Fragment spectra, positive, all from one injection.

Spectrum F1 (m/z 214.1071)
57.070 <11> = C4H9+ | 85.065 <6> = C5H9O+ | 86.096 <5>
95.049 <10> = C6H7O+ | 95.085 <5> = C7H11+ | 107.049 <6> = C7H7O+
149.940 <8> | 172.097 <100> = C8H14NO3+ | 190.987 <6>
214.107 <25> = precursor
ID: Ion formula C10H16NO4+; adduct and structure open. Confidence 1.00. RT = 0.5 min

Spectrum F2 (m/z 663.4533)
327.077 <16> = C18H16O4P+ | 383.140 <38> = C22H24O4P+ | 439.202 <70> = C26H32O4P+
495.265 <100> = C30H40O4P+ | 496.266 <19> | 551.326 <56> = C34H48O4P+
552.333 <10> | 607.389 <41> = C38H56O4P+ | 608.393 <11>
663.453 <12> = precursor
ID: Tris(2,4-di-tert-butylphenyl)phosphate, C42H63O4P, [M+H]+, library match (level 2). SMILES CC(C)(C)c1ccc(OP(=O)(Oc2ccc(C(C)(C)C)cc2C(C)(C)C)Oc2ccc(C(C)(C)C)cc2C(C)(C)C)c(C(C)(C)C)c1. RT = 0.8 min

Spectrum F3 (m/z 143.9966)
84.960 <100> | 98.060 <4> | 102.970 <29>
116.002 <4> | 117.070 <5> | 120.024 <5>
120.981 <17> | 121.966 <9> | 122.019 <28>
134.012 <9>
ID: No confident match or formula. RT = 0.5 min

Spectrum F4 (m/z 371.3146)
55.054 <5> = C4H7+ | 57.070 <18> = C4H9+ from *CCCC | 71.085 <23> = C5H11+
83.049 <7> | 101.060 <40> = C5H9O2+ | 111.044 <42> = C6H7O2+
129.054 <70> = C6H9O3+ | 147.065 <100> = C6H11O4+ | 148.068 <7>
ID: Neutral formula C22H42O4 ([M+H]+); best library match Di(2-ethylhexyl) adipate, SMILES C(CC)(CCCC)COC(=O)CCCCC(=O)OCC(CC)CCCC. Class: Fatty Acyls. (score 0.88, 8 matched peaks). RT = 0.7 min

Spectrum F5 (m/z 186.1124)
57.070 <100> = C4H9+ | 67.054 <20> = C5H7+ | 81.070 <67> = C6H9+
84.960 <19> | 85.028 <47> = C4H5O2+ | 102.055 <89> = C4H8NO2+
102.091 <92> = C5H12NO+ | 121.101 <78> | 123.117 <24>
167.106 <47>
ID: C9H16NO3+; most likely C9H15NO3 as [M+H]+. No structure assigned. Confidence 0.92. RT = 0.7 min.
Candidates for C9H15NO3 [M+H]+, with the chance of each: 2-methyl-N-(3-oxobutanoyl)butanamide, CCC(C)C(=O)NC(=O)CC(C)=O: 4%; N-(3-oxobutanoyl)pentanamide, CCCCC(=O)NC(=O)CC(C)=O: 3%; CC(=O)CC(=O)NC(=O)CC(C)C (in silico): 3%; none of these: 90%

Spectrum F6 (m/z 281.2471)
69.070 <94> = C5H9+ | 81.070 <75> = C6H9+ | 83.085 <96> = C6H11+
95.085 <79> = C7H11+ | 97.101 <100> = C7H13+ | 109.101 <50> = C8H13+
111.116 <48> = C8H15+ | 133.101 <49> = C10H13+ | 245.226 <76> = C18H29+
263.237 <66> = C18H31O+
ID: Ion formula C18H33O2+; adduct and structure open. Confidence 1.00. RT = 0.6 min

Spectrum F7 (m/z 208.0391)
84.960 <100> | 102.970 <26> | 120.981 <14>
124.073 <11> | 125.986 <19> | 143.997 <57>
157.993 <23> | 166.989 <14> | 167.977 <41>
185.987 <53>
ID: Unknown. RT = 0.5 min

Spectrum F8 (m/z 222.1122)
58.065 <30> | 91.054 <8> = C7H7+ | 111.044 <6> = C6H7O2+
119.049 <34> = C8H7O+ | 135.044 <8> = C8H7O2+ | 149.023 <11> = C8H5O3+
163.039 <12> = C9H7O3+ | 178.122 <37> = C11H16NO+ | 181.086 <18> = C10H13O3+
222.112 <100> = precursor
ID: Ion formula C12H16NO3+; adduct and structure open. Confidence 1.00. RT = 0.5 min

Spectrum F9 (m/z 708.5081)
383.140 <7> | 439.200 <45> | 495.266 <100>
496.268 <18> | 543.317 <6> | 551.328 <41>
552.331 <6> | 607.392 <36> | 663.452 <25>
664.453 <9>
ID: Unassigned. RT = 0.6 min

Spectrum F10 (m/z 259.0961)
109.028 <10> = C6H5O2+ | 137.059 <3> = C8H9O2+ | 177.054 <5> = C10H9O3+
199.075 <4> = C13H11O2+ | 213.091 <22> = C14H13O2+ | 227.070 <5> = C14H11O3+
231.065 <9> = C13H11O4+ | 231.100 <3> | 241.085 <17> = C15H13O3+
259.096 <100> = precursor
ID: Ion formula C15H15O4+; adduct and structure open. Confidence 1.00. RT = 0.7 min

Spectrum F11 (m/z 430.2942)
161.132 <12> = C12H17+ | 170.117 <26> = C9H16NO2+ from *c1c(O)c(C(C)CC)n(C)c1O | 182.117 <22> = C10H16NO2+
214.107 <100> = C10H16NO4+ | 340.227 <12> = C22H30NO2+ | 358.237 <14> = C22H32NO3+ from *C1C=CC2CC(C)CC(C)C2C1C(=O)c1c(O)c(C(C)CC)n(C)c1O
394.272 <14> = C26H36NO2+ | 412.284 <75> = C26H38NO3+ | 413.287 <14>
430.295 <24> = precursor
ID: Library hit: CCC(C)c1c(O)c(C(=O)C2C3C(C)CC(C)CC3C=CC2C2(C)OC2C)c(O)n1C; C26H39NO4; [M+H]+. RT = 0.7 min

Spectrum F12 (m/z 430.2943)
161.133 <11> = C12H17+ | 170.117 <27> = C9H16NO2+ from *c1c(O)c(C(C)CC)n(C)c1O | 182.117 <18> = C10H16NO2+
214.107 <100> = C10H16NO4+ | 340.227 <11> = C22H30NO2+ | 358.237 <16> = C22H32NO3+ from *C1C=CC2CC(C)CC(C)C2C1C(=O)c1c(O)c(C(C)CC)n(C)c1O
394.274 <17> = C26H36NO2+ | 412.284 <77> = C26H38NO3+ | 413.287 <14>
430.294 <19> = precursor
ID: Level 2: C26H39NO4 | [M+H]+ | CCC(C)c1c(O)c(C(=O)C2C3C(C)CC(C)CC3C=CC2C2(C)OC2C)c(O)n1C. RT = 0.5 min

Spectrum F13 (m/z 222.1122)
58.065 <29> | 91.054 <8> = C7H7+ | 111.044 <9> = C6H7O2+
119.049 <31> = C8H7O+ | 149.023 <12> = C8H5O3+ | 163.039 <8> = C9H7O3+
178.122 <40> = C11H16NO+ | 180.101 <8> = C10H14NO2+ | 181.086 <23> = C10H13O3+
222.112 <100> = precursor
ID: Ion formula C12H16NO3+; adduct and structure open. Confidence 1.00. RT = 0.7 min

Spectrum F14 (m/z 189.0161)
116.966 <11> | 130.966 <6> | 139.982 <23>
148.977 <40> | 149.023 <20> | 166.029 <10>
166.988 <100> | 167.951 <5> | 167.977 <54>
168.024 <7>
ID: No annotation. RT = 0.5 min

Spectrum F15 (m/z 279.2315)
67.054 <58> = C5H7+ | 81.070 <89> = C6H9+ | 95.085 <100> = C7H11+
107.085 <15> = C8H11+ | 109.101 <53> = C8H13+ | 123.117 <39> = C9H15+
135.117 <15> = C10H15+ | 137.132 <20> = C10H17+ | 149.023 <85>
279.231 <64> = precursor
ID: Ion formula C18H31O2+; adduct and structure open. May be an in-source fragment. Confidence 1.00. RT = 0.7 min

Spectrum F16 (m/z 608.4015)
58.065 <21> = C3H8N+ | 100.112 <19> = C6H14N+ | 114.055 <50> = C5H8NO2+
157.097 <42> = C7H13N2O2+ | 194.117 <100> = C11H16NO2+ | 213.159 <16> = C11H21N2O2+
271.165 <16> = C13H23N2O4+ | 453.307 <88> = C23H41N4O5+ | 481.301 <72> = C24H41N4O6+
608.400 <56> = precursor
ID: C31H54N5O7+; most likely C31H53N5O7 as [M+H]+. No structure assigned. Class: Peptidomimetics. Confidence 1.00. RT = 0.5 min.
Candidates for C31H53N5O7 [M+H]+, with the chance of each: CCC(C)C1NC(=O)C2CCCN2C(=O)C(C(C)CC)OC(=O)CCNC(=O)C(C)N(C)C(=O)C(C(C)CC)N(C)C1=O: 7%; CCC(C)C1N=C(O)C2CCCN2C(=O)C(CC(C)C)OC(=O)CCN=C(O)C(C)N(C)C(=O)C(C(C)CC)N(C)C1=O: 6%; none of these: 87%

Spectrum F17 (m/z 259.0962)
109.028 <9> = C6H5O2+ | 137.060 <5> = C8H9O2+ | 177.055 <6> = C10H9O3+
181.065 <4> = C13H9O+ | 199.075 <4> = C13H11O2+ | 213.091 <23> = C14H13O2+
231.065 <11> = C13H11O4+ | 231.100 <4> | 241.086 <19> = C15H13O3+
259.096 <100> = precursor
ID: Ion formula C15H15O4+; adduct and structure open. Confidence 1.00. RT = 0.5 min

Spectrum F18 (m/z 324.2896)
57.070 <8> = C4H9+ | 62.060 <100> = C2H8NO+ | 67.054 <10> = C5H7+
81.070 <15> = C6H9+ | 95.085 <14> = C7H11+ | 97.101 <7> = C7H13+
109.101 <5> = C8H13+ | 165.066 <10> | 276.995 <18>
324.289 <23> = precursor
ID: Fragments are those of a N-acylethanolamine. Mass fits NAE 18:2, C20H37NO2, as [M+H]+. RT = 0.7 min

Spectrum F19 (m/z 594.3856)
58.065 <25> = C3H8N+ | 114.055 <58> = C5H8NO2+ | 157.097 <33> = C7H13N2O2+
194.117 <100> = C11H16NO2+ | 271.165 <10> = C13H23N2O4+ | 439.290 <32>
453.307 <66> = C23H41N4O5+ | 467.285 <25> | 481.300 <60> = C24H41N4O6+
594.384 <61> = precursor
ID: Tentative: Destruxin B (C30H51N5O7, [M+H]+), CCC(C)C1NC(=O)C2CCCN2C(=O)C(CC(C)C)OC(=O)CCNC(=O)C(C)N(C)C(=O)C(C(C)C)N(C)C1=O, or a close isomer. Compound class: Organic acids and derivatives > Peptidomimetics. RT = 0.5 min

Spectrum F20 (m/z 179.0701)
57.034 <9> = C3H5O+ | 95.049 <12> = C6H7O+ | 105.070 <14> = C8H9+
119.049 <8> = C8H7O+ | 120.044 <4> | 133.065 <20> = C9H9O+
137.060 <3> = C8H9O2+ | 151.075 <4> = C9H11O2+ | 161.059 <17> = C10H9O2+
179.071 <100> = precursor
ID: Ion formula C10H11O3+; adduct and structure open. Confidence 1.00. RT = 0.6 min

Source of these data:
Mass spectrometer: Q Exactive
Run type: pooled QC
Method: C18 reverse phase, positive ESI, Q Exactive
Dataset: Chemical and Genetic Fungal Diversity
